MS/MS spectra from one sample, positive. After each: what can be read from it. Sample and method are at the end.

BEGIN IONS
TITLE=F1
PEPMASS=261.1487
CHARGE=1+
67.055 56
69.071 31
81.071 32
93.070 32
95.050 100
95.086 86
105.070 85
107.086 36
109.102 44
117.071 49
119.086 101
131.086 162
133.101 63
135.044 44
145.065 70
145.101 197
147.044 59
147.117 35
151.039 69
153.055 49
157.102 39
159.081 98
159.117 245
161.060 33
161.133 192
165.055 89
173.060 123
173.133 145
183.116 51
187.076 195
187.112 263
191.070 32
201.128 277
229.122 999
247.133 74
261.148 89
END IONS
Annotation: Ion formula C16H21O3+; adduct and structure open. Estimated probability 1.00. Retention 179 s.
Peak assignments: 261.148: C16H21O3+ (precursor); 247.133: C15H19O3+ loss of CH2; 229.122: C15H17O2+ loss of CH4O; 201.128: C14H17O+ loss of C2H4O2; 187.112: C13H15O+ loss of C3H6O2; 187.076: C12H11O2+ loss of C4H10O; 183.116: C14H15+ loss of C2H6O3; 173.133: C13H17+ loss of C3H4O3; 173.060: C11H9O2+ loss of C5H12O; 165.055: C9H9O3+ loss of C7H12; 161.133: C12H17+; 159.117: C12H15+; 159.081: C11H11O+; 153.055: C8H9O3+; 151.039: C8H7O3+; 147.044: C9H7O2+; 145.101: C11H13+; 145.065: C10H9O+; 135.044: C8H7O2+; 133.101: C10H13+; 131.086: C10H11+; 119.086: C9H11+; 117.071: C9H9+; 109.102: C8H13+; 105.070: C8H9+; 95.086: C7H11+; 95.050: C6H7O+; 67.055: C5H7+

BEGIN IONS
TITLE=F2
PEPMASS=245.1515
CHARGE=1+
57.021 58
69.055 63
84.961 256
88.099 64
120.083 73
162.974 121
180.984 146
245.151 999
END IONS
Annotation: No annotation. Retention 179 s.

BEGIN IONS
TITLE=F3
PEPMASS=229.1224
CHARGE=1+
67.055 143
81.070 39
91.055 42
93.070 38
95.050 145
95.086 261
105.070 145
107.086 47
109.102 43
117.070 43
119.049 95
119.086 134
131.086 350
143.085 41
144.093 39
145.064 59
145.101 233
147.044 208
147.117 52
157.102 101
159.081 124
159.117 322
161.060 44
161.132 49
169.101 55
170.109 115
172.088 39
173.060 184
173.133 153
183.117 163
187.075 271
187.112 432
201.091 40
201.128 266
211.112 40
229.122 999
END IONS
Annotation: Ion formula C15H17O2+; adduct and structure open. Estimated probability 1.00. Retention 188 s.
Peak assignments: 229.122: C15H17O2+ (precursor); 211.112: C15H15O+ loss of H2O; 201.128: C14H17O+ loss of CO; 201.091: C13H13O2+ loss of C2H4; 187.112: C13H15O+ loss of C2H2O; 187.075: C12H11O2+ loss of C3H6; 183.117: C14H15+ loss of CH2O2; 173.133: C13H17+ loss of C2O2; 173.060: C11H9O2+ loss of C4H8; 170.109: C13H14+•; 169.101: C13H13+ loss of C2H4O2; 161.060: C10H9O2+ loss of C5H8; 159.117: C12H15+ loss of C3H2O2; 159.081: C11H11O+ loss of C4H6O; 157.102: C12H13+ loss of C3H4O2; 147.117: C11H15+ loss of C4H2O2; 147.044: C9H7O2+ loss of C6H10; 145.101: C11H13+ loss of C4H4O2; 145.064: C10H9O+ loss of C5H8O; 131.086: C10H11+ loss of C5H6O2; 119.086: C9H11+; 119.049: C8H7O+; 117.070: C9H9+; 109.102: C8H13+; 107.086: C8H11+; 105.070: C8H9+; 95.086: C7H11+; 95.050: C6H7O+; 93.070: C7H9+; 91.055: C7H7+; 81.070: C6H9+; 67.055: C5H7+

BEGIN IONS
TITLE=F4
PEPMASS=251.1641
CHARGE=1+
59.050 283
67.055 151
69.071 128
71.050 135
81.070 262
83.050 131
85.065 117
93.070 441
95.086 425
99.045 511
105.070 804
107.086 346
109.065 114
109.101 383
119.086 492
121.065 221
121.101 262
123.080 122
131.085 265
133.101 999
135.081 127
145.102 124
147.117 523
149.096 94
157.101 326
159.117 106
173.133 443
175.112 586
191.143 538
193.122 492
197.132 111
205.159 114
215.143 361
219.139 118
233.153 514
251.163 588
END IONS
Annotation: No confident match or formula. Retention 190 s.

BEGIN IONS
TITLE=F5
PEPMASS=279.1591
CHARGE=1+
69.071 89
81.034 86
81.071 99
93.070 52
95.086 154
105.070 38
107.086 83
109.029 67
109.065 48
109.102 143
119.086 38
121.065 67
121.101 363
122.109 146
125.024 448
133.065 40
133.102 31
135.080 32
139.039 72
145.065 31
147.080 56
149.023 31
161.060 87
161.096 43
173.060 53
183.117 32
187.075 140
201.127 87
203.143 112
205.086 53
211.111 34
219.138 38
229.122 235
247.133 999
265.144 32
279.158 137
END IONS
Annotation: Ion formula C16H23O4+; adduct and structure open. Estimated probability 1.00. Retention 190 s.
Peak assignments: 279.158: C16H23O4+ (precursor); 247.133: C15H19O3+ loss of CH4O; 229.122: C15H17O2+ loss of CH6O2; 205.086: C12H13O3+ loss of C4H10O; 203.143: C14H19O+ loss of C2H4O3; 201.127: C14H17O+ loss of C2H6O3; 161.096: C11H13O+; 161.060: C10H9O2+; 147.080: C10H11O+; 139.039: C7H7O3+; 133.065: C9H9O+; 125.024: C6H5O3+; 121.101: C9H13+; 121.065: C8H9O+; 109.102: C8H13+; 109.065: C7H9O+; 109.029: C6H5O2+; 107.086: C8H11+; 95.086: C7H11+; 93.070: C7H9+; 81.071: C6H9+; 81.034: C5H5O+; 69.071: C5H9+

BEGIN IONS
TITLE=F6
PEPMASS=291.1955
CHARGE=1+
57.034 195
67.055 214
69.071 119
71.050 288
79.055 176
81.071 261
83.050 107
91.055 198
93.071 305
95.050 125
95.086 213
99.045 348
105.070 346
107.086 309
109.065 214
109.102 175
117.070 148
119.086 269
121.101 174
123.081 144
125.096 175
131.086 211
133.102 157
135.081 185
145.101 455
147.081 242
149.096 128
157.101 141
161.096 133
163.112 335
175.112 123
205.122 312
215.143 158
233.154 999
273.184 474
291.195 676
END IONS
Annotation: Ion formula C18H27O3+; adduct and structure open. Estimated probability 1.00. Retention 191 s.
Peak assignments: 291.195: C18H27O3+ (precursor); 233.154: C15H21O2+ loss of C3H6O; 215.143: C15H19O+ loss of C3H8O2; 205.122: C13H17O2+ loss of C5H10O; 175.112: C12H15O+; 163.112: C11H15O+; 161.096: C11H13O+; 157.101: C12H13+; 149.096: C10H13O+; 147.081: C10H11O+; 145.101: C11H13+; 135.081: C9H11O+; 133.102: C10H13+; 131.086: C10H11+; 125.096: C8H13O+; 123.081: C8H11O+; 121.101: C9H13+; 119.086: C9H11+; 117.070: C9H9+; 109.102: C8H13+; 109.065: C7H9O+; 107.086: C8H11+; 105.070: C8H9+; 99.045: C5H7O2+; 95.086: C7H11+; 95.050: C6H7O+; 93.071: C7H9+; 91.055: C7H7+; 83.050: C5H7O+; 81.071: C6H9+; 79.055: C6H7+; 71.050: C4H7O+; 69.071: C5H9+; 67.055: C5H7+; 57.034: C3H5O+

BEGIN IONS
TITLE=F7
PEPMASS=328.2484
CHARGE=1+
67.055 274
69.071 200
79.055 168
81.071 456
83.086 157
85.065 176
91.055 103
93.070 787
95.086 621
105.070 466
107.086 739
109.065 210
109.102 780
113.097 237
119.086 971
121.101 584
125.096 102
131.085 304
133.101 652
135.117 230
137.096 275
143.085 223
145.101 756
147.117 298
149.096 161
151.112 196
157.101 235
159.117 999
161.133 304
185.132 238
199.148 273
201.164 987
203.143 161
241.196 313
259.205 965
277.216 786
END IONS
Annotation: C18H34NO4+; most likely C18H30O4 as [M+NH4]+. No structure assigned. Estimated probability 0.97. Retention 191 s.
Peak assignments: 201.164: C15H21+; 199.148: C15H19+; 161.133: C12H17+; 159.117: C12H15+; 157.101: C12H13+; 151.112: C10H15O+; 149.096: C10H13O+; 147.117: C11H15+; 145.101: C11H13+; 143.085: C11H11+; 137.096: C9H13O+; 135.117: C10H15+; 133.101: C10H13+; 131.085: C10H11+; 125.096: C8H13O+; 121.101: C9H13+; 119.086: C9H11+; 113.097: C7H13O+; 109.102: C8H13+; 109.065: C7H9O+; 107.086: C8H11+; 105.070: C8H9+; 95.086: C7H11+; 93.070: C7H9+; 91.055: C7H7+; 85.065: C5H9O+; 83.086: C6H11+; 81.071: C6H9+; 79.055: C6H7+; 69.071: C5H9+; 67.055: C5H7+

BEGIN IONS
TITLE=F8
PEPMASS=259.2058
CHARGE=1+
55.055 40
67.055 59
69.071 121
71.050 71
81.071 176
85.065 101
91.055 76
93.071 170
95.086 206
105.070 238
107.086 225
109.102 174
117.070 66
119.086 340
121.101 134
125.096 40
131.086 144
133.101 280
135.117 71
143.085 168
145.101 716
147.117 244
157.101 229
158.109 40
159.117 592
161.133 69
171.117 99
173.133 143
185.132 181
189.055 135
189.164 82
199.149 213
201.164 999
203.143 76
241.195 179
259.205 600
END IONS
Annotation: Ion formula C18H27O+; adduct and structure open. Estimated probability 1.00. May be an in-source fragment of F7. Retention 192 s.
Peak assignments: 259.205: C18H27O+ (precursor); 241.195: C18H25+ loss of H2O; 203.143: C14H19O+ loss of C4H8; 201.164: C15H21+ loss of C3H6O; 199.149: C15H19+ loss of C3H8O; 189.164: C14H21+ loss of C4H6O; 185.132: C14H17+ loss of C4H10O; 173.133: C13H17+ loss of C5H10O; 171.117: C13H15+ loss of C5H12O; 161.133: C12H17+ loss of C6H10O; 159.117: C12H15+; 157.101: C12H13+; 147.117: C11H15+; 145.101: C11H13+; 143.085: C11H11+; 135.117: C10H15+; 133.101: C10H13+; 131.086: C10H11+; 125.096: C8H13O+; 121.101: C9H13+; 119.086: C9H11+; 117.070: C9H9+; 109.102: C8H13+; 107.086: C8H11+; 105.070: C8H9+; 95.086: C7H11+; 93.071: C7H9+; 91.055: C7H7+; 85.065: C5H9O+; 81.071: C6H9+; 71.050: C4H7O+; 69.071: C5H9+; 67.055: C5H7+; 55.055: C4H7+

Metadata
Organism: Croton thorelii
MS platform: Q Exactive
Study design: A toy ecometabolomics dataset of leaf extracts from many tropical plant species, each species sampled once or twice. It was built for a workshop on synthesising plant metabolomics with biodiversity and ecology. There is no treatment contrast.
Material: leaves
Extract: ethyl acetate (100%)
Method: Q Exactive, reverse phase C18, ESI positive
Project: sdiv ecometabolomics toydataset
MassIVE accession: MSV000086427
